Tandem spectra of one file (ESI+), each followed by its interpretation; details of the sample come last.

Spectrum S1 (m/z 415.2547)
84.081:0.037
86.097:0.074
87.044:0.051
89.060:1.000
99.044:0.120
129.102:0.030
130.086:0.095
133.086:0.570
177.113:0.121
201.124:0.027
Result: Level 3: C18H38O10 | [M+H]+ | Nonaethylene glycol or isomer | O(CCOCCOCCO)CCOCCOCCOCCOCCOCCO. It comes off at 3.8 min.
Peak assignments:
- 87.044: C4H7O2+
- 89.060: C4H9O2+
- 133.086: C6H13O3+
- 177.113: C8H17O4+

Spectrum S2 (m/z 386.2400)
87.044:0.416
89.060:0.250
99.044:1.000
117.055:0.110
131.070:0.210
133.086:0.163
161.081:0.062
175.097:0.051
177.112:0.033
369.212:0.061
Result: C16H36NO9+; most likely C16H32O9 as [M+NH4]+. No structure assigned. (p = 1.00). It comes off at 4.4 min.
Peak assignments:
- 87.044: C4H7O2+
- 89.060: C4H9O2+
- 99.044: C5H7O2+
- 117.055: C5H9O3+
- 131.070: C6H11O3+
- 133.086: C6H13O3+
- 161.081: C7H13O4+
- 175.097: C8H15O4+
- 369.212: C16H33O9+ (loss of NH3)
Possible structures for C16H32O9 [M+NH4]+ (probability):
- COC(=O)CCOCCOCCOCCOCCOCCOCCO: 0.27
- something else: 0.73

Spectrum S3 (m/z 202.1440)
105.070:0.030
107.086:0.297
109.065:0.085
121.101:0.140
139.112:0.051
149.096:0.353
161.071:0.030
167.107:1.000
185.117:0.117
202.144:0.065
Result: C10H20NO3+; most likely C10H16O3 as [M+NH4]+. No structure assigned. (p = 0.99). It comes off at 4.6 min.
Peak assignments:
- 107.086: C8H11+ (loss of C2H9NO3)
- 109.065: C7H9O+ (loss of C3H11NO2)
- 121.101: C9H13+ (loss of CH7NO3)
- 139.112: C9H15O+ (loss of CH5NO2)
- 149.096: C10H13O+ (loss of 2 H2O + NH3)
- 167.107: C10H15O2+ (loss of H2O + NH3)
- 185.117: C10H17O3+ (loss of NH3)
- 202.144: C10H20NO3+ precursor
Possible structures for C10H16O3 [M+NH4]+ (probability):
- CC(=O)CCCCC1CCC(=O)O1 (in silico): 0.17
- CC(=O)CCC1CC(=O)OC1(C)C: 0.03
- 6,6-dimethyl-5-(2-oxopropyl)oxan-2-one, CC(=O)CC1CCC(=O)OC1(C)C: 0.03
- something else: 0.77

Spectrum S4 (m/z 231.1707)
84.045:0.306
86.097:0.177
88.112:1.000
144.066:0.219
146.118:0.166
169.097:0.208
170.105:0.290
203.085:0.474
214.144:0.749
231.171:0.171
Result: C11H23N2O3+; most likely C11H22N2O3 as [M+H]+. No structure assigned. (p = 0.94). It comes off at 3.8 min.
Peak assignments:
- 84.045: C4H6NO+
- 86.097: C5H12N+
- 88.112: C5H14N+
- 144.066: C6H10NO3+ (loss of C5H13N)
- 146.118: C7H16NO2+ (loss of C4H7NO)
- 169.097: C8H13N2O2+ (loss of C3H10O)
- 214.144: C11H20NO3+ (loss of NH3)
- 231.171: C11H23N2O3+ precursor

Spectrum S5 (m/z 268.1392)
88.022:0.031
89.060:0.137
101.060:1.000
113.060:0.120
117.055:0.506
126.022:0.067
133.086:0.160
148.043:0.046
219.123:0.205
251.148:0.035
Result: C10H22NO7+; most likely C10H18O7 as [M+NH4]+. No structure assigned. (p = 0.93). It comes off at 4.1 min.
Peak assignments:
- 89.060: C4H9O2+
- 101.060: C5H9O2+
- 113.060: C6H9O2+
- 117.055: C5H9O3+
- 133.086: C6H13O3+

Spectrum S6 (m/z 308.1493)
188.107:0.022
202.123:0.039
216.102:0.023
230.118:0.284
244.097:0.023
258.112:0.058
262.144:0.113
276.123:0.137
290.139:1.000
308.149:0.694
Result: C16H22NO5+; most likely C16H21NO5 as [M+H]+. No structure assigned. (p = 0.98). It comes off at 4.3 min.
Peak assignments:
- 230.118: C14H16NO2+ (loss of C2H6O3)
- 258.112: C15H16NO3+ (loss of CH6O2)
- 262.144: C15H20NO3+ (loss of CH2O2)
- 276.123: C15H18NO4+ (loss of CH4O)
- 290.139: C16H20NO4+ (loss of H2O)
- 308.149: C16H22NO5+ precursor

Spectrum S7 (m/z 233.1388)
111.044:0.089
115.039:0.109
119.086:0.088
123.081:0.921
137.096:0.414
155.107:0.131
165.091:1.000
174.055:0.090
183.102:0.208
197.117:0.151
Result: C11H21O5+; most likely C11H20O5 as [M+H]+. No structure assigned. (p = 0.95). It comes off at 4.2 min.
Peak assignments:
- 111.044: C6H7O2+
- 115.039: C5H7O3+
- 119.086: C9H11+
- 123.081: C8H11O+
- 137.096: C9H13O+ (loss of C2H8O4)
- 155.107: C9H15O2+ (loss of C2H6O3)
- 165.091: C10H13O2+ (loss of CH8O3)
- 183.102: C10H15O3+ (loss of CH6O2)
- 197.117: C11H17O3+ (loss of 2 H2O)

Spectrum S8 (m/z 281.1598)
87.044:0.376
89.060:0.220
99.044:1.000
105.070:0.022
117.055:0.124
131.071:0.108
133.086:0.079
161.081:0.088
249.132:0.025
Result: C12H25O7+; most likely C12H24O7 as [M+H]+. No structure assigned. (p = 0.97). It comes off at 3.8 min.
Peak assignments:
- 87.044: C4H7O2+
- 89.060: C4H9O2+
- 99.044: C5H7O2+
- 117.055: C5H9O3+
- 131.071: C6H11O3+
- 133.086: C6H13O3+
- 161.081: C7H13O4+
Possible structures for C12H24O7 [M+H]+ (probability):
- COC(=O)CCOCCOCCOCCOCCO: 0.30
- COCCOC(=O)CCOCCOCCOCCO (in silico): 0.04
- something else: 0.66

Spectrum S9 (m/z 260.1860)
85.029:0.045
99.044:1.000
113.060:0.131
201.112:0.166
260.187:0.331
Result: Composition C13H26NO4+; not identified further. (p = 1.00). It comes off at 4.1 min.
Peak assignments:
- 85.029: C4H5O2+
- 99.044: C5H7O2+
- 113.060: C6H9O2+
- 201.112: C10H17O4+ (loss of C3H9N)
- 260.187: C13H26NO4+ precursor

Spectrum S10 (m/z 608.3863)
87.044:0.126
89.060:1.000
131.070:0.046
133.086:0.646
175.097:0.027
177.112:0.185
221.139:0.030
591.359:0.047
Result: Tentative: HO-PEG13-OH (C26H54O14, [M+NH4]+), OCCOCCOCCOCCOCCOCCOCCOCCOCCOCCOCCOCCOCCO, or a close isomer. It comes off at 4.6 min.
Peak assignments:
- 87.044: C4H7O2+
- 89.060: C4H9O2+
- 133.086: C6H13O3+
- 177.112: C8H17O4+
- 221.139: C10H21O5+

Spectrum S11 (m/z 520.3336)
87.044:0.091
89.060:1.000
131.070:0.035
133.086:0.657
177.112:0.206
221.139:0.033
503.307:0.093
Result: Neutral formula C22H46O12 ([M+NH4]+); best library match undecaethylene glycol, SMILES OCCOCCOCCOCCOCCOCCOCCOCCOCCOCCOCCO. Regioisomers cannot be ruled out by MS2. It comes off at 4.3 min.
Peak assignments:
- 87.044: C4H7O2+
- 89.060: C4H9O2+ (*CCOCCO)
- 131.070: C6H11O3+
- 133.086: C6H13O3+ (*CCOCCOCCO)
- 177.112: C8H17O4+ (*CCOCCOCCOCCO)
- 221.139: C10H21O5+ (*CCOCCOCCOCCOCCO)
- 503.307: C22H47O12+ (loss of NH3)

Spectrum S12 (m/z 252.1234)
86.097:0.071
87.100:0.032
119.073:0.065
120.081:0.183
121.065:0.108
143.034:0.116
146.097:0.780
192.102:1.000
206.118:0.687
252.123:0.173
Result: C13H18NO4+; most likely C13H17NO4 as [M+H]+. No structure assigned. (p = 0.99). It comes off at 3.7 min.
Peak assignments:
- 86.097: C5H12N+
- 120.081: C8H10N+
- 121.065: C8H9O+
- 143.034: C6H7O4+
- 146.097: C10H12N+
- 192.102: C11H14NO2+ (loss of C2H4O2)
- 206.118: C12H16NO2+ (loss of CH2O2)
- 252.123: C13H18NO4+ precursor

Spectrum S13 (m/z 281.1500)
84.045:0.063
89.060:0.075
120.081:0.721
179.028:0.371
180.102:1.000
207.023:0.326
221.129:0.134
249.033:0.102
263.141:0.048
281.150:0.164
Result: C14H21N2O4+; most likely C14H20N2O4 as [M+H]+. No structure assigned. (p = 0.94). It comes off at 3.9 min.
Peak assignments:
- 84.045: C4H6NO+
- 120.081: C8H10N+
- 180.102: C10H14NO2+
- 221.129: C12H17N2O2+ (loss of C2H4O2)
- 281.150: C14H21N2O4+ precursor
Possible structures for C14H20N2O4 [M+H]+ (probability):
- COC(=O)C(Cc1ccccc1)NC(=O)C(N)C(C)O (in silico): 0.17
- something else: 0.83

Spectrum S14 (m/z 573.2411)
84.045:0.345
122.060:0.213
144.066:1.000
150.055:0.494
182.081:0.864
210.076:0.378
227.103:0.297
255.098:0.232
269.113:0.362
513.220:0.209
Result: Composition C24H37N4O12+; not identified further. Likely class: Carboxylic acids and derivatives. (p = 0.91). It comes off at 4.0 min.
Peak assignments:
- 84.045: C4H6NO+
- 122.060: C7H8NO+
- 144.066: C6H10NO3+
- 150.055: C8H8NO2+
- 182.081: C9H12NO3+
- 210.076: C10H12NO4+
- 227.103: C10H15N2O4+
- 255.098: C11H15N2O5+
- 269.113: C12H17N2O5+
- 513.220: C22H33N4O10+ (loss of C2H4O2)

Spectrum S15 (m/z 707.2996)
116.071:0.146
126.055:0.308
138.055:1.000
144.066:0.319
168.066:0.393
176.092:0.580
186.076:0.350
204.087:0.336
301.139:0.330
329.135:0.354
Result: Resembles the [M+H]+ spectrum of (NAG)(anNAM)-Ae (CC(=O)NC1C(OC2C3COC(O3)C(NC(C)=O)C2OC(C)C(=O)NC(C)C(=O)NC(CCC(=O)O)C(=O)O)OC(CO)C(O)C1O, m/z 679.2669); the precursor differs by +C2H4. Likely C29H46N4O16, observed as [M+H]+. It comes off at 4.0 min.
Peak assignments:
- 116.071: C5H10NO2+
- 126.055: C6H8NO2+
- 138.055: C7H8NO2+
- 144.066: C6H10NO3+
- 168.066: C8H10NO3+
- 176.092: C7H14NO4+
- 186.076: C8H12NO4+
- 204.087: C8H14NO5+
- 301.139: C13H21N2O6+
- 329.135: C14H21N2O7+

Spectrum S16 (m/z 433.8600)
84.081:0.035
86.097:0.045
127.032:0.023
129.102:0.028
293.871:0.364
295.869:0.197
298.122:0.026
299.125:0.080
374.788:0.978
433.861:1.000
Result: Not annotated. It comes off at 4.1 min.

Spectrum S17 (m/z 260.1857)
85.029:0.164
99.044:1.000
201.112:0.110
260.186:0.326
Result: Composition C13H26NO4+; not identified further. (p = 1.00). It comes off at 4.5 min.
Peak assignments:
- 85.029: C4H5O2+
- 99.044: C5H7O2+
- 201.112: C10H17O4+ (loss of C3H9N)
- 260.186: C13H26NO4+ precursor
Possible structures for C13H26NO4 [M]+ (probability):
- [4-carboxy-3-(3-methylbutanoyloxy)butyl]-trimethylazanium, CC(C)CC(=O)OC(CC[N+](C)(C)C)CC(=O)O: 0.09
- (4-carboxy-3-pentanoyloxybutyl)-trimethylazanium, CCCCC(=O)OC(CC[N+](C)(C)C)CC(=O)O: 0.05
- something else: 0.86

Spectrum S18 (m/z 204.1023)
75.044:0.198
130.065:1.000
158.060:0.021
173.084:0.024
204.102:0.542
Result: Composition C12H14NO2+; not identified further. (p = 0.99). It comes off at 4.4 min.
Peak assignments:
- 75.044: C3H7O2+
- 130.065: C9H8N+ (loss of C3H6O2)
- 204.102: C12H14NO2+ precursor

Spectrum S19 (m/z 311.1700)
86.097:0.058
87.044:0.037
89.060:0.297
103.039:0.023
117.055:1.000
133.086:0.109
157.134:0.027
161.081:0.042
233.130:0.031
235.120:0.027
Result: Composition C13H27O8+; not identified further. Likely class: Carboxylic acids and derivatives. (p = 1.00). It comes off at 3.7 min.
Peak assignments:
- 89.060: C4H9O2+
- 117.055: C5H9O3+
- 133.086: C6H13O3+
- 161.081: C7H13O4+

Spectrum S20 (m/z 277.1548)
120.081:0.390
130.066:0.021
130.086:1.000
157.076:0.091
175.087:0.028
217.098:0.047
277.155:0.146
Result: Composition C15H21N2O3+; not identified further. (p = 0.98). It comes off at 4.4 min.
Peak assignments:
- 120.081: C8H10N+
- 130.086: C6H12NO2+
- 157.076: C10H9N2+
- 217.098: C12H13N2O2+ (loss of C3H8O)
- 277.155: C15H21N2O3+ precursor

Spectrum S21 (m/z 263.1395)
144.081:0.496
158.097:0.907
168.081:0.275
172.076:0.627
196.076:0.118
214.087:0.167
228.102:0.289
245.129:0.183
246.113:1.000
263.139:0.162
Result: Composition C14H19N2O3+; not identified further. (p = 1.00). It comes off at 3.9 min.
Peak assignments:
- 144.081: C10H10N+
- 158.097: C11H12N+
- 168.081: C12H10N+ (loss of C2H9NO3)
- 172.076: C11H10NO+ (loss of C3H9NO2)
- 196.076: C13H10NO+ (loss of CH9NO2)
- 214.087: C13H12NO2+ (loss of CH7NO)
- 228.102: C14H14NO2+ (loss of H2O + NH3)
- 245.129: C14H17N2O2+ (loss of H2O)
- 246.113: C14H16NO3+ (loss of NH3)
- 263.139: C14H19N2O3+ precursor

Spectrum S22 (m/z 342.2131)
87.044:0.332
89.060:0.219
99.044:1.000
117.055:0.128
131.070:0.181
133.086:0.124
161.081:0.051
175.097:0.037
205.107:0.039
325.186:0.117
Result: C14H32NO8+; most likely C14H28O8 as [M+NH4]+. No structure assigned. (p = 0.99). It comes off at 4.2 min.
Peak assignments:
- 87.044: C4H7O2+
- 89.060: C4H9O2+
- 99.044: C5H7O2+
- 117.055: C5H9O3+
- 131.070: C6H11O3+
- 133.086: C6H13O3+
- 161.081: C7H13O4+
- 325.186: C14H29O8+ (loss of NH3)
Possible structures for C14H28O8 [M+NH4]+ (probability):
- COC(=O)CCOCCOCCOCCOCCOCCO: 0.23
- something else: 0.77

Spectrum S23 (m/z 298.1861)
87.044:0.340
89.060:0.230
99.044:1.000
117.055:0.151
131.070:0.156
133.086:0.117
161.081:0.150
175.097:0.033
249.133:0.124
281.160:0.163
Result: C12H28NO7+; most likely C12H24O7 as [M+NH4]+. No structure assigned. (p = 0.99). It comes off at 3.8 min.
Peak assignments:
- 87.044: C4H7O2+
- 89.060: C4H9O2+
- 99.044: C5H7O2+
- 117.055: C5H9O3+
- 131.070: C6H11O3+
- 133.086: C6H13O3+
- 161.081: C7H13O4+
- 249.133: C11H21O6+ (loss of CH7NO)
- 281.160: C12H25O7+ (loss of NH3)
Possible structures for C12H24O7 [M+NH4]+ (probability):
- COC(=O)CCOCCOCCOCCOCCO: 0.30
- COCCOC(=O)CCOCCOCCOCCO (in silico): 0.03
- something else: 0.67

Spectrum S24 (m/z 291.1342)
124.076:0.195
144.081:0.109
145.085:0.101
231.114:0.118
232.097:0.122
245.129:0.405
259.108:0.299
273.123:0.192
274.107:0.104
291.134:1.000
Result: C15H19N2O4+; most likely C15H18N2O4 as [M+H]+. No structure assigned. (p = 0.87). It comes off at 4.0 min.
Peak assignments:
- 124.076: C7H10NO+
- 144.081: C10H10N+
- 232.097: C13H14NO3+ (loss of C2H5NO)
- 245.129: C14H17N2O2+ (loss of CH2O2)
- 259.108: C14H15N2O3+ (loss of CH4O)
- 273.123: C15H17N2O3+ (loss of H2O)
- 274.107: C15H16NO4+ (loss of NH3)
- 291.134: C15H19N2O4+ precursor
Possible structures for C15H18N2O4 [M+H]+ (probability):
- O=C(O)CCC(NCCc1c[nH]c2ccccc12)C(=O)O: 0.45
- something else: 0.55

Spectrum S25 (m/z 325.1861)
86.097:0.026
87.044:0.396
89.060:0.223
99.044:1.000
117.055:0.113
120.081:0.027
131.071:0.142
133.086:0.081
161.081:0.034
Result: C14H29O8+; most likely C14H28O8 as [M+H]+. No structure assigned. (p = 0.97). It comes off at 4.2 min.
Peak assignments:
- 87.044: C4H7O2+
- 89.060: C4H9O2+
- 99.044: C5H7O2+
- 117.055: C5H9O3+
- 131.071: C6H11O3+
- 133.086: C6H13O3+
Possible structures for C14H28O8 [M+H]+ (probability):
- COC(=O)CCOCCOCCOCCOCCOCCO: 0.14
- something else: 0.86

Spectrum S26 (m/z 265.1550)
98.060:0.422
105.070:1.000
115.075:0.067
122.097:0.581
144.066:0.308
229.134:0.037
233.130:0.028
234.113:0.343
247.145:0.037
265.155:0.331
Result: Composition C14H21N2O3+; not identified further. (p = 1.00). It comes off at 3.7 min.
Peak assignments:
- 98.060: C5H8NO+
- 105.070: C8H9+
- 115.075: C6H11O2+
- 122.097: C8H12N+
- 144.066: C6H10NO3+
- 234.113: C13H16NO3+ (loss of CH5N)
- 265.155: C14H21N2O3+ precursor

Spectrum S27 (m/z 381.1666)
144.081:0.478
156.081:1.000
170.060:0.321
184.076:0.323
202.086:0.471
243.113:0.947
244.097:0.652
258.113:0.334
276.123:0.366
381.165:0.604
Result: Best formula C18H24N2O7 as [M+H]+; not identified further. It comes off at 4.1 min.
Peak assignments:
- 144.081: C10H10N+
- 156.081: C11H10N+
- 170.060: C11H8NO+
- 184.076: C12H10NO+
- 202.086: C12H12NO2+
- 243.113: C14H15N2O2+
- 244.097: C14H14NO3+
- 258.113: C15H16NO3+
- 276.123: C15H18NO4+
- 381.165: C18H25N2O7+ precursor

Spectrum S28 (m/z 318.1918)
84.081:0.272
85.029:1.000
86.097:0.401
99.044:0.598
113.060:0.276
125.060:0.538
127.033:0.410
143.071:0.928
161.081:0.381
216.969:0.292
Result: Lipid: CAR 8:1;O2 (C15H27NO6, [M+H]+). The places of the oxygens and of any double bond are not determined. It comes off at 3.9 min.
Peak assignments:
- 84.081: C5H10N+
- 85.029: C4H5O2+
- 86.097: C5H12N+
- 99.044: C5H7O2+
- 113.060: C6H9O2+
- 125.060: C7H9O2+
- 143.071: C7H11O3+
- 161.081: C7H13O4+

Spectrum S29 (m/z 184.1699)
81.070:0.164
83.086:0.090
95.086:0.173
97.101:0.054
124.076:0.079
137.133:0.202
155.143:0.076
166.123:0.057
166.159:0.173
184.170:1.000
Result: Composition C11H22NO+; not identified further. (p = 0.99). It comes off at 4.5 min.
Peak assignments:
- 81.070: C6H9+
- 83.086: C6H11+
- 95.086: C7H11+ (loss of C4H11NO)
- 97.101: C7H13+ (loss of C4H9NO)
- 137.133: C10H17+ (loss of CH5NO)
- 155.143: C10H19O+ (loss of CH3N)
- 166.159: C11H20N+ (loss of H2O)
- 184.170: C11H22NO+ precursor

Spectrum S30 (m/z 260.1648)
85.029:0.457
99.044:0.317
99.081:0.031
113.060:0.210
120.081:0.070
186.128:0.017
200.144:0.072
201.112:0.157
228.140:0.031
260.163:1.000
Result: Composition C16H22NO2+; not identified further. (p = 0.96). It comes off at 4.0 min.
Peak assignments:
- 85.029: C4H5O2+
- 99.044: C5H7O2+
- 99.081: C6H11O+
- 113.060: C6H9O2+
- 120.081: C8H10N+
- 200.144: C14H18N+ (loss of C2H4O2)
- 260.163: C16H22NO2+ precursor

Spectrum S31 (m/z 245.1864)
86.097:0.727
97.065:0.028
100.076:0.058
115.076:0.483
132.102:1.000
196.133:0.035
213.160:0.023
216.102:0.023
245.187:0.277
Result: C12H25N2O3+; most likely C12H24N2O3 as [M+H]+. No structure assigned. Likely class: Carboxylic acids and derivatives. (p = 0.99). It comes off at 3.8 min.
Peak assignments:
- 86.097: C5H12N+
- 100.076: C5H10NO+
- 115.076: C6H11O2+
- 132.102: C6H14NO2+
- 245.187: C12H25N2O3+ precursor

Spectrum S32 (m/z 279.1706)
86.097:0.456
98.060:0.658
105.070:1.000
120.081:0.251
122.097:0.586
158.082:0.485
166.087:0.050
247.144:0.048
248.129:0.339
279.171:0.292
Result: C15H23N2O3+; most likely C15H22N2O3 as [M+H]+. No structure assigned. Likely class: Carboxylic acids and derivatives. (p = 0.85). It comes off at 4.2 min.
Peak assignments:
- 86.097: C5H12N+
- 98.060: C5H8NO+
- 105.070: C8H9+
- 120.081: C8H10N+
- 122.097: C8H12N+
- 158.082: C7H12NO3+
- 166.087: C9H12NO2+
- 247.144: C14H19N2O2+ (loss of CH4O)
- 248.129: C14H18NO3+ (loss of CH5N)
- 279.171: C15H23N2O3+ precursor

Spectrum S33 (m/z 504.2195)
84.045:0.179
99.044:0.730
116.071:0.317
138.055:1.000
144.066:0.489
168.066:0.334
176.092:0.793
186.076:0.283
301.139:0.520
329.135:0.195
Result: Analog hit: (anNAM)-Ae | CC(=O)NC1C2OCC(O2)C(O)C1OC(C)C(=O)NC(C)C(=O)NC(CCC(=O)O)C(=O)O | [M+H]+ | delta +28.0313 | +C2H4. Likely C21H33N3O11, observed as [M+H]+. The formula is firmer than the structure. It comes off at 4.3 min.
Peak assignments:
- 116.071: C5H10NO2+
- 138.055: C7H8NO2+
- 144.066: C6H10NO3+
- 168.066: C8H10NO3+
- 176.092: C7H14NO4+
- 186.076: C8H12NO4+
- 301.139: C13H21N2O6+
- 329.135: C14H21N2O7+

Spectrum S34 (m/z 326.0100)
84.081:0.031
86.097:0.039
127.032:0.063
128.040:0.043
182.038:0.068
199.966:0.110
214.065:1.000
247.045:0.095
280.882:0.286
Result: Unknown. It comes off at 3.7 min.

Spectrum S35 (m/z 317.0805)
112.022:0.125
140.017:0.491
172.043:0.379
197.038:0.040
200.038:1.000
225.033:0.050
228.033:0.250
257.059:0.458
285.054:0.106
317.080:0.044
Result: C12H17N2O6S+; most likely C12H16N2O6S as [M+H]+. No structure assigned. (p = 0.98). It comes off at 4.4 min.
Peak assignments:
- 112.022: C5H6NS+
- 140.017: C6H6NOS+
- 172.043: C7H10NO2S+
- 197.038: C8H9N2O2S+
- 200.038: C8H10NO3S+
- 225.033: C9H9N2O3S+ (loss of C3H8O3)
- 228.033: C9H10NO4S+ (loss of C3H7NO2)
- 257.059: C10H13N2O4S+ (loss of C2H4O2)
- 285.054: C11H13N2O5S+ (loss of CH4O)
- 317.080: C12H17N2O6S+ precursor
Possible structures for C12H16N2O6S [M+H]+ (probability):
- COC(=O)CNC(=O)C1CSC2(C(=O)OC)CCC(=O)N12 (in silico): 0.11
- something else: 0.89

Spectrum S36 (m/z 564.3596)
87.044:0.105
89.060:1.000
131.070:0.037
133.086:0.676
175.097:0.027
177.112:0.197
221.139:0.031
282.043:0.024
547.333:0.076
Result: C24H50O13, seen as [M+NH4]+. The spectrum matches dodecaethylene glycol, OCCOCCOCCOCCOCCOCCOCCOCCOCCOCCOCCOCCO (MSI level 2). No standard was run, so an isomer is possible. It comes off at 4.4 min.
Peak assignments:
- 87.044: C4H7O2+
- 89.060: C4H9O2+ (*CCOCCO)
- 131.070: C6H11O3+
- 133.086: C6H13O3+ (*CCOCCOCCO)
- 175.097: C8H15O4+
- 177.112: C8H17O4+ (*CCOCCOCCOCCO)
- 221.139: C10H21O5+ (*CCOCCOCCOCCOCCO)
- 547.333: C24H51O13+ (loss of NH3)

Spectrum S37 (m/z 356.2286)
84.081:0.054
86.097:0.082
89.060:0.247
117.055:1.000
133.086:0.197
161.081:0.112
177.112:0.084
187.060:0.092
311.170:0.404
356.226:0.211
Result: C15H34NO8+; most likely C15H30O8 as [M+NH4]+. No structure assigned. (p = 0.95). It comes off at 3.7 min.
Peak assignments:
- 89.060: C4H9O2+
- 117.055: C5H9O3+
- 133.086: C6H13O3+
- 161.081: C7H13O4+
- 177.112: C8H17O4+
- 187.060: C8H11O5+
- 311.170: C13H27O8+ (loss of C2H7N)
- 356.226: C15H34NO8+ precursor

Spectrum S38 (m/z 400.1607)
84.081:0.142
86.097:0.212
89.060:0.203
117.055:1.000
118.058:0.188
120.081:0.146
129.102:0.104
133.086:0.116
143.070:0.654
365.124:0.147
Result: Composition C18H26NO9+; not identified further. (p = 0.91). It comes off at 4.3 min.
Peak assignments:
- 89.060: C4H9O2+
- 117.055: C5H9O3+
- 133.086: C6H13O3+
- 143.070: C7H11O3+
- 365.124: C18H21O8+ (loss of H2O + NH3)

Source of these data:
Source given for the study: environmental samples
Mass spectrometer: Q Exactive
Preparation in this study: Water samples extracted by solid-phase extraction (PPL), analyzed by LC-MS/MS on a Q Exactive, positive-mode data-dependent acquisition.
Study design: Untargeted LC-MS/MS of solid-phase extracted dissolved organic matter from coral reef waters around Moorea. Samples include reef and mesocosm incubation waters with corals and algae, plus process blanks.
Setting: coral reef, Moorea
Extract: solid-phase extraction (PPL)
Material: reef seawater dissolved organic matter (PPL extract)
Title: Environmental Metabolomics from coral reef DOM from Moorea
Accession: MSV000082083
